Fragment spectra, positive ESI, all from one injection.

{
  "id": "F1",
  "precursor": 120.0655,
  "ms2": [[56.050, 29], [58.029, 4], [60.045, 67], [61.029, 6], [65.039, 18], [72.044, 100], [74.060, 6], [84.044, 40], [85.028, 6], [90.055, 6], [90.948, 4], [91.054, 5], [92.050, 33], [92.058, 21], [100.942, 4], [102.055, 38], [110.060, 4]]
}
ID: No confident match or formula. RT 1767 s.

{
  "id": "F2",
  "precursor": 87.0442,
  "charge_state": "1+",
  "ms2": [[55.018, 1, "C3H3O+ (CH4O lost)"], [55.054, 1], [59.049, 2, "C3H7O+ (CO lost)"], [69.034, 2, "C4H5O+ (H2O lost)"], [70.037, 1], [87.044, 100, "precursor"]]
}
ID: Composition C4H7O2+; not identified further. RT 1797 s.

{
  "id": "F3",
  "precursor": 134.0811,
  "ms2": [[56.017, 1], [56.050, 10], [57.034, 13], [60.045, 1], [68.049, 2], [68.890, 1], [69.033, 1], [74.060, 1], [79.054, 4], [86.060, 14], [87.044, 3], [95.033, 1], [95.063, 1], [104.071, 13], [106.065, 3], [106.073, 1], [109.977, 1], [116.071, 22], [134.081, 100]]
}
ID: Unassigned. RT 1756 s.

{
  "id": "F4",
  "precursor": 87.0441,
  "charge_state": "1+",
  "ms2": [[53.002, 1, "C3HO+ (CH6O lost)"], [59.049, 4, "C3H7O+ (CO lost)"], [69.034, 2, "C4H5O+ (H2O lost)"], [69.070, 2], [70.037, 1], [87.044, 100, "precursor"]]
}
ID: C4H7O2+; most likely C4H6O2 as [M+H]+. No structure assigned. RT 1773 s.
Possible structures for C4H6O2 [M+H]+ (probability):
  gamma-Butyrolactone, O=C1CCCO1, p=0.06
  Cyclopropane carboxylic acid, O=C(O)C1CC1, p=0.03
  CC(=O)C(C)=O, p=0.03
  other, p=0.88

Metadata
MS platform: Q Exactive HF
Setting: river, Luxembourg monitoring
Extract: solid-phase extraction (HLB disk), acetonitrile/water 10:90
Method: LC-HRMS Q Exactive HF, positive mode
Material: river surface water
Data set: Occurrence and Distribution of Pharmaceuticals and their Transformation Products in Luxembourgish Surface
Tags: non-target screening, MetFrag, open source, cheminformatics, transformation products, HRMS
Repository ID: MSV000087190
